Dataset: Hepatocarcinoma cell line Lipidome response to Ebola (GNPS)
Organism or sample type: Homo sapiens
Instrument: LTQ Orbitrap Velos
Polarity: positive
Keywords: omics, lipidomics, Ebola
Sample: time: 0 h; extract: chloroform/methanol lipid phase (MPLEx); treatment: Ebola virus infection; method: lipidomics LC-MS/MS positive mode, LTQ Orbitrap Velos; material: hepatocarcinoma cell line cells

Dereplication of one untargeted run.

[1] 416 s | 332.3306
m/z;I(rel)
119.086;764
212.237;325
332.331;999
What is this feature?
The ion is C23H42N+. Class: Benzene and substituted derivatives. Estimated probability 1.00.
Peaks:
m/z 119.086 C9H11+
m/z 212.237 C14H30N+
m/z 332.331 C23H42N+ (precursor)

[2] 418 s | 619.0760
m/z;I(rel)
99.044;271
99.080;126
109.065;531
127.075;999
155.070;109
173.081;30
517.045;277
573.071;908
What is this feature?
Level 4: C23H22O20 | [M+H]+.
Peaks:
m/z 99.044 C5H7O2+
m/z 99.080 C6H11O+
m/z 109.065 C7H9O+
m/z 127.075 C7H11O2+
m/z 155.070 C8H11O3+
m/z 517.045 C19H17O17+
m/z 573.071 C22H21O18+ (CH2O2 lost)

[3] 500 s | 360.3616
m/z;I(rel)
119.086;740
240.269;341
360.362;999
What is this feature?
The ion is C25H46N+. Class: Benzene and substituted derivatives. Estimated probability 1.00.
Peaks:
m/z 119.086 C9H11+
m/z 240.269 C16H34N+
m/z 360.362 C25H46N+ (precursor)

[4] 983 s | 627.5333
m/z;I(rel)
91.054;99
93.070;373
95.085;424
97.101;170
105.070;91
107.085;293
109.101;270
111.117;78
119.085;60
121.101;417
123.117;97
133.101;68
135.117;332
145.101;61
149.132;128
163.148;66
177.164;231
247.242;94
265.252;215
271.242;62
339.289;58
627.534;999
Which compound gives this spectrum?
C41H71O4+; most likely C41H72O5 as [M+H-H2O]+. No structure assigned. Estimated probability 0.99.
Peaks:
m/z 91.054 C7H7+
m/z 93.070 C7H9+
m/z 95.085 C7H11+
m/z 97.101 C7H13+
m/z 105.070 C8H9+
m/z 107.085 C8H11+
m/z 109.101 C8H13+
m/z 111.117 C8H15+
m/z 119.085 C9H11+
m/z 121.101 C9H13+
m/z 123.117 C9H15+
m/z 133.101 C10H13+
m/z 135.117 C10H15+
m/z 145.101 C11H13+
m/z 149.132 C11H17+
m/z 163.148 C12H19+
m/z 177.164 C13H21+
m/z 247.242 C18H31+
m/z 265.252 C18H33O+
m/z 271.242 C20H31+
m/z 339.289 C21H39O3+
m/z 627.534 C41H71O4+ (precursor)

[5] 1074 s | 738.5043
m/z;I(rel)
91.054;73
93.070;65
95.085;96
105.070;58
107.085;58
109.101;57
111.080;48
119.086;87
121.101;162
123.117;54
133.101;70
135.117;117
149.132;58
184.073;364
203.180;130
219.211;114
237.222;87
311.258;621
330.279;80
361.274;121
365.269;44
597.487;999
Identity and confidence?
The ion is C41H73NO8P+. Class: Glycerophospholipids. Estimated probability 1.00.
Peaks:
m/z 91.054 C7H7+
m/z 93.070 C7H9+
m/z 95.085 C7H11+
m/z 105.070 C8H9+
m/z 107.085 C8H11+
m/z 109.101 C8H13+
m/z 111.080 C7H11O+
m/z 119.086 C9H11+
m/z 121.101 C9H13+
m/z 123.117 C9H15+
m/z 133.101 C10H13+
m/z 135.117 C10H15+
m/z 149.132 C11H17+
m/z 184.073 C5H15NO4P+
m/z 203.180 C15H23+
m/z 219.211 C16H27+
m/z 237.222 C16H29O+
m/z 311.258 C19H35O3+
m/z 330.279 C22H36NO+
m/z 361.274 C23H37O3+
m/z 365.269 C22H37O4+
m/z 597.487 C39H65O4+

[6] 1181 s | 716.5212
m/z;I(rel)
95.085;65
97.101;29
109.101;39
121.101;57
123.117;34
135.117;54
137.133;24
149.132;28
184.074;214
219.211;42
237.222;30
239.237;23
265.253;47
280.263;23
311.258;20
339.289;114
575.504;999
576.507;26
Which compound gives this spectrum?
The ion is C39H75NO8P+. Class: Glycerophospholipids. Estimated probability 1.00.
Peaks:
m/z 95.085 C7H11+
m/z 121.101 C9H13+
m/z 135.117 C10H15+
m/z 184.074 C5H15NO4P+
m/z 219.211 C16H27+
m/z 265.253 C18H33O+
m/z 339.289 C21H39O3+
m/z 575.504 C37H67O4+

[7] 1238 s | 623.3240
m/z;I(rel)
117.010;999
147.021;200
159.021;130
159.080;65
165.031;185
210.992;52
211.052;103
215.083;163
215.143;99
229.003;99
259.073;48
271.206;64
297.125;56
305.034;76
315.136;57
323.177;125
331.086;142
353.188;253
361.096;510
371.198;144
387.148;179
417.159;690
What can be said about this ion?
The ion is C33H53O7P2+. This ion alone may not settle the call. Estimated probability 0.93.
Peaks:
m/z 147.021 C5H8O3P+
m/z 159.021 C6H8O3P+
m/z 159.080 C11H11O+
m/z 165.031 C5H10O4P+
m/z 210.992 C5H9O5P2+
m/z 211.052 C10H12O3P+
m/z 215.083 C10H16O3P+
m/z 215.143 C15H19O+
m/z 229.003 C5H11O6P2+
m/z 271.206 C19H27O+
m/z 297.125 C15H22O4P+
m/z 305.034 C11H15O6P2+
m/z 323.177 C18H28O3P+
m/z 331.086 C14H21O5P2+
m/z 353.188 C19H30O4P+
m/z 361.096 C15H23O6P2+
m/z 387.148 C18H29O5P2+
m/z 417.159 C19H31O6P2+

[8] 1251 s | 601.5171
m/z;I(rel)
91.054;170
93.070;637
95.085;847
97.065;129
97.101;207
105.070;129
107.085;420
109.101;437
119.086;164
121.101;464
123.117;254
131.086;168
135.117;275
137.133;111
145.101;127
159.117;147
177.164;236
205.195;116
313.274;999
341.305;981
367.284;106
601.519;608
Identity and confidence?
The ion is C39H69O4+. Estimated probability 0.97.
Peaks:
m/z 91.054 C7H7+
m/z 93.070 C7H9+
m/z 95.085 C7H11+
m/z 97.065 C6H9O+
m/z 97.101 C7H13+
m/z 105.070 C8H9+
m/z 107.085 C8H11+
m/z 109.101 C8H13+
m/z 119.086 C9H11+
m/z 121.101 C9H13+
m/z 123.117 C9H15+
m/z 131.086 C10H11+
m/z 135.117 C10H15+
m/z 137.133 C10H17+
m/z 145.101 C11H13+
m/z 159.117 C12H15+
m/z 177.164 C13H21+
m/z 205.195 C15H25+
m/z 313.274 C19H37O3+
m/z 341.305 C21H41O3+
m/z 367.284 C22H39O4+
m/z 601.519 C39H69O4+ (precursor)

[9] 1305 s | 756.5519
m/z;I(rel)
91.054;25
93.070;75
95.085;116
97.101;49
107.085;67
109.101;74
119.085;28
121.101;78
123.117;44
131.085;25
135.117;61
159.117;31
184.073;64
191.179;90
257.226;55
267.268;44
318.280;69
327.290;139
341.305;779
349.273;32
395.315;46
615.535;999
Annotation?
The ion is C42H79NO8P+. Class: Glycerophospholipids. Estimated probability 1.00.
Peaks:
m/z 93.070 C7H9+
m/z 95.085 C7H11+
m/z 97.101 C7H13+
m/z 107.085 C8H11+
m/z 109.101 C8H13+
m/z 121.101 C9H13+
m/z 123.117 C9H15+
m/z 135.117 C10H15+
m/z 184.073 C5H15NO4P+
m/z 191.179 C14H23+
m/z 257.226 C19H29+
m/z 267.268 C18H35O+
m/z 318.280 C21H36NO+
m/z 327.290 C20H39O3+
m/z 341.305 C21H41O3+
m/z 395.315 C24H43O4+
m/z 615.535 C40H71O4+

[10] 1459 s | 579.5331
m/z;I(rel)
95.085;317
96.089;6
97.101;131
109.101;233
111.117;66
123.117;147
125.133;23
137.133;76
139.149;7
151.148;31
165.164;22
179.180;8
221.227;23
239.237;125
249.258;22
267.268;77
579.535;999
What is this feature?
The ion is C37H71O4+. Class: Glycerolipids. Estimated probability 1.00.
Peaks:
m/z 95.085 C7H11+
m/z 97.101 C7H13+
m/z 109.101 C8H13+
m/z 111.117 C8H15+
m/z 123.117 C9H15+
m/z 125.133 C9H17+
m/z 137.133 C10H17+
m/z 151.148 C11H19+
m/z 165.164 C12H21+
m/z 221.227 C16H29+
m/z 239.237 C16H31O+
m/z 249.258 C18H33+
m/z 267.268 C18H35O+
m/z 579.535 C37H71O4+ (precursor)

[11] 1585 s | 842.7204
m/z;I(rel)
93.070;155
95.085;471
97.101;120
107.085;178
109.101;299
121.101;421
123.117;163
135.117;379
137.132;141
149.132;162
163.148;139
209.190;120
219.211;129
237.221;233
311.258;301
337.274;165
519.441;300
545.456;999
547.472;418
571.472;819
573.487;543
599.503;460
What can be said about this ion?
Lipid: TG 50:5 (C53H92O6, [M+NH4]+). Sum composition; the individual chains are not resolved.
Peaks:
m/z 93.070 C7H9+
m/z 95.085 C7H11+
m/z 97.101 C7H13+
m/z 107.085 C8H11+
m/z 109.101 C8H13+
m/z 121.101 C9H13+
m/z 123.117 C9H15+
m/z 135.117 C10H15+
m/z 137.132 C10H17+
m/z 149.132 C11H17+
m/z 163.148 C12H19+
m/z 209.190 C14H25O+
m/z 219.211 C16H27+
m/z 237.221 C16H29O+
m/z 311.258 C19H35O3+
m/z 337.274 C21H37O3+
m/z 519.441 C33H59O4+
m/z 545.456 C35H61O4+
m/z 547.472 C35H63O4+
m/z 571.472 C37H63O4+
m/z 573.487 C37H65O4+
m/z 599.503 C39H67O4+

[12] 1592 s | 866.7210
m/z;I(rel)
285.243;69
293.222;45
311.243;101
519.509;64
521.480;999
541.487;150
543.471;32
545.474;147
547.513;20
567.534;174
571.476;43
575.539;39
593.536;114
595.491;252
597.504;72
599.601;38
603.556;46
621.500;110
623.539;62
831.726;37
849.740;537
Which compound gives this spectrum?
The ion is C55H96NO6+. Class: Glycerolipids. Estimated probability 0.91.
Peaks:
m/z 285.243 C17H33O3+
m/z 567.534 C36H71O4+
m/z 595.491 C36H67O6+
m/z 603.556 C36H75O6+
m/z 623.539 C42H71O3+

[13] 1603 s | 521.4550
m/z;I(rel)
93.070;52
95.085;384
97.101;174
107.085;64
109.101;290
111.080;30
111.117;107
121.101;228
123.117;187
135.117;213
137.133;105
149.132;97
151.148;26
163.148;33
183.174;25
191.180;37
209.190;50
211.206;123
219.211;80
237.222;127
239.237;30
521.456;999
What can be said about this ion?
The ion is C33H61O4+. Class: Glycerolipids. Estimated probability 1.00.
Peaks:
m/z 93.070 C7H9+
m/z 95.085 C7H11+
m/z 97.101 C7H13+
m/z 107.085 C8H11+
m/z 109.101 C8H13+
m/z 111.080 C7H11O+
m/z 111.117 C8H15+
m/z 121.101 C9H13+
m/z 123.117 C9H15+
m/z 135.117 C10H15+
m/z 137.133 C10H17+
m/z 149.132 C11H17+
m/z 151.148 C11H19+
m/z 163.148 C12H19+
m/z 183.174 C12H23O+
m/z 191.180 C14H23+
m/z 209.190 C14H25O+
m/z 211.206 C14H27O+
m/z 219.211 C16H27+
m/z 237.222 C16H29O+
m/z 239.237 C16H31O+
m/z 521.456 C33H61O4+ (precursor)

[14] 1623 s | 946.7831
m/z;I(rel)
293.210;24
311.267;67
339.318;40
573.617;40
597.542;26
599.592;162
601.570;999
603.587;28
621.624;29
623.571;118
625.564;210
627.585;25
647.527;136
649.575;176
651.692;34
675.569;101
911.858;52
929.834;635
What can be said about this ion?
The ion is C61H104NO6+. Class: Glycerolipids. Estimated probability 1.00.
Peaks:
m/z 601.570 C44H73+
m/z 649.575 C41H77O5+
m/z 675.569 C46H75O3+

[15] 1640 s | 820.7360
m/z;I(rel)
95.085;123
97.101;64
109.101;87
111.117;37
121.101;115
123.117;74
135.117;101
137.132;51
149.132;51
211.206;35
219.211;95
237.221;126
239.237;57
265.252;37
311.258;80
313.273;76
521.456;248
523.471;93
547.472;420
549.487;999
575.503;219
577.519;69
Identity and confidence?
[M+NH4]+ of TG 48:2, C51H94O6 (rule-based lipid annotation). Sum composition; the individual chains are not resolved.
Peaks:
m/z 95.085 C7H11+
m/z 97.101 C7H13+
m/z 109.101 C8H13+
m/z 121.101 C9H13+
m/z 123.117 C9H15+
m/z 135.117 C10H15+
m/z 137.132 C10H17+
m/z 149.132 C11H17+
m/z 219.211 C16H27+
m/z 237.221 C16H29O+
m/z 239.237 C16H31O+
m/z 311.258 C19H35O3+
m/z 313.273 C19H37O3+
m/z 521.456 C33H61O4+
m/z 523.471 C33H63O4+
m/z 547.472 C35H63O4+
m/z 549.487 C35H65O4+
m/z 575.503 C37H67O4+
m/z 577.519 C37H69O4+

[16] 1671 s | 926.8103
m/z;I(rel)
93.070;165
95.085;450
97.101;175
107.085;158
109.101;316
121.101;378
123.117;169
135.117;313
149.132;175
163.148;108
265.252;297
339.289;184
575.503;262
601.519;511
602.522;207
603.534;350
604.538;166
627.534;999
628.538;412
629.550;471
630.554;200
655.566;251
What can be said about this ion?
Lipid: TG 56:5 (C59H104O6, [M+NH4]+).
Peaks:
m/z 93.070 C7H9+
m/z 95.085 C7H11+
m/z 97.101 C7H13+
m/z 107.085 C8H11+
m/z 109.101 C8H13+
m/z 121.101 C9H13+
m/z 123.117 C9H15+
m/z 135.117 C10H15+
m/z 149.132 C11H17+
m/z 163.148 C12H19+
m/z 265.252 C18H33O+
m/z 339.289 C21H39O3+
m/z 575.503 C37H67O4+
m/z 601.519 C39H69O4+
m/z 603.534 C39H71O4+
m/z 627.534 C41H71O4+
m/z 629.550 C41H73O4+
m/z 655.566 C43H75O4+

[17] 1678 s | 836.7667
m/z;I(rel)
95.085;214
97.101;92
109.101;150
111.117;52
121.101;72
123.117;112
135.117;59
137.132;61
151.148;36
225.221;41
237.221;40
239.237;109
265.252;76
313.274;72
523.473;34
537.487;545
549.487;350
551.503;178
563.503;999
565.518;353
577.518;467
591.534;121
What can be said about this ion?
[M+NH4]+ of TG 49:1, C52H98O6 (rule-based lipid annotation).
Peaks:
m/z 95.085 C7H11+
m/z 97.101 C7H13+
m/z 109.101 C8H13+
m/z 111.117 C8H15+
m/z 121.101 C9H13+
m/z 123.117 C9H15+
m/z 135.117 C10H15+
m/z 137.132 C10H17+
m/z 225.221 C15H29O+
m/z 239.237 C16H31O+
m/z 265.252 C18H33O+
m/z 313.274 C19H37O3+
m/z 537.487 C34H65O4+
m/z 549.487 C35H65O4+
m/z 551.503 C35H67O4+
m/z 563.503 C36H67O4+
m/z 565.518 C36H69O4+
m/z 577.518 C37H69O4+
m/z 591.534 C38H71O4+

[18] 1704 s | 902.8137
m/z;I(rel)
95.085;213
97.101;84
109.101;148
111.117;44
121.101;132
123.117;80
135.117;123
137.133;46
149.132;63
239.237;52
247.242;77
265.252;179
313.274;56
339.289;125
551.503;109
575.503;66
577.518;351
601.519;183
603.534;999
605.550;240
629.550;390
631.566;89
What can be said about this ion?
Lipid: TG 54:3 (C57H104O6, [M+NH4]+).
Peaks:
m/z 95.085 C7H11+
m/z 97.101 C7H13+
m/z 109.101 C8H13+
m/z 111.117 C8H15+
m/z 121.101 C9H13+
m/z 123.117 C9H15+
m/z 135.117 C10H15+
m/z 137.133 C10H17+
m/z 149.132 C11H17+
m/z 239.237 C16H31O+
m/z 247.242 C18H31+
m/z 265.252 C18H33O+
m/z 313.274 C19H37O3+
m/z 339.289 C21H39O3+
m/z 551.503 C35H67O4+
m/z 575.503 C37H67O4+
m/z 577.518 C37H69O4+
m/z 601.519 C39H69O4+
m/z 603.534 C39H71O4+
m/z 605.550 C39H73O4+
m/z 629.550 C41H73O4+
m/z 631.566 C41H75O4+

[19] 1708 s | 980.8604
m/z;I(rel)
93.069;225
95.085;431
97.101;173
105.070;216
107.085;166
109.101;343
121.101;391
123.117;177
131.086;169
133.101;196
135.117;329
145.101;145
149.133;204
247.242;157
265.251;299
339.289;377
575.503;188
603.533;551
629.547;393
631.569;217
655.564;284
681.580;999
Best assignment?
The ion is C63H114NO6+. Class: Glycerolipids. Estimated probability 1.00.
Peaks:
m/z 93.069 C7H9+
m/z 95.085 C7H11+
m/z 97.101 C7H13+
m/z 105.070 C8H9+
m/z 107.085 C8H11+
m/z 109.101 C8H13+
m/z 121.101 C9H13+
m/z 123.117 C9H15+
m/z 131.086 C10H11+
m/z 133.101 C10H13+
m/z 135.117 C10H15+
m/z 145.101 C11H13+
m/z 149.133 C11H17+
m/z 247.242 C18H31+
m/z 265.251 C18H33O+
m/z 339.289 C21H39O3+
m/z 575.503 C37H67O4+
m/z 603.533 C39H71O4+
m/z 629.547 C41H73O4+
m/z 631.569 C44H73NO+•
m/z 655.564 C43H75O4+
m/z 681.580 C45H77O4+

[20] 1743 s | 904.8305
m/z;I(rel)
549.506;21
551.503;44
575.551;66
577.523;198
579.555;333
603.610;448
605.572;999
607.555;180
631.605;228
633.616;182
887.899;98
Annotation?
The ion is C57H110NO6+. Estimated probability 1.00.
Peaks:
m/z 551.503 C35H67O4+
m/z 603.610 C41H79O2+
m/z 633.616 C42H81O3+

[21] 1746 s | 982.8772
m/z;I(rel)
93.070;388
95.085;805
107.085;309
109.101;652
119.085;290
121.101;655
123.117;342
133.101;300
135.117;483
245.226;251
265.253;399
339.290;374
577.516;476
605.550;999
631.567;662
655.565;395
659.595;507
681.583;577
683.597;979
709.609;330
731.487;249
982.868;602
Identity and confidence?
Lipid: TG 60:5 (C63H112O6, [M+NH4]+).
Peaks:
m/z 93.070 C7H9+
m/z 95.085 C7H11+
m/z 107.085 C8H11+
m/z 109.101 C8H13+
m/z 119.085 C9H11+
m/z 121.101 C9H13+
m/z 123.117 C9H15+
m/z 133.101 C10H13+
m/z 135.117 C10H15+
m/z 245.226 C18H29+
m/z 265.253 C18H33O+
m/z 339.290 C21H39O3+
m/z 605.550 C39H73O4+
m/z 631.567 C41H75O4+
m/z 655.565 C43H75O4+
m/z 659.595 C43H79O4+
m/z 681.583 C45H77O4+
m/z 683.597 C45H79O4+
m/z 709.609 C47H81O4+
m/z 982.868 C63H116NO6+ (precursor)

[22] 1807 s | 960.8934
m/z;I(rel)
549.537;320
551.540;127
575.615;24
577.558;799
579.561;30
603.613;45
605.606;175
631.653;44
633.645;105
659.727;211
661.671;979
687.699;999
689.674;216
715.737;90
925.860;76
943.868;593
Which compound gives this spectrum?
The ion is C61H118NO6+. Class: Glycerolipids. Estimated probability 0.95.
Peaks:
m/z 551.540 C36H71O3+
m/z 687.699 C47H91O2+
m/z 925.860 C61H113O5+ (H2O + NH3 lost)
m/z 943.868 C61H115O6+ (NH3 lost)

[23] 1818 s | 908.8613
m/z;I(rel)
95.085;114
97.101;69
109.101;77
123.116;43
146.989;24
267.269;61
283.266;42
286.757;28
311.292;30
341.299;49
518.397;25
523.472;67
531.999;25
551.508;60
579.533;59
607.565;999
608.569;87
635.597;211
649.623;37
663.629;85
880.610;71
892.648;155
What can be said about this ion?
triacylglycerol; TG 54:0; C57H110O6; [M+NH4]+.
Peaks:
m/z 95.085 C7H11+
m/z 97.101 C7H13+
m/z 109.101 C8H13+
m/z 123.116 C9H15+
m/z 267.269 C18H35O+
m/z 523.472 C33H63O4+
m/z 579.533 C37H71O4+
m/z 607.565 C39H75O4+
m/z 635.597 C41H79O4+
m/z 663.629 C43H83O4+
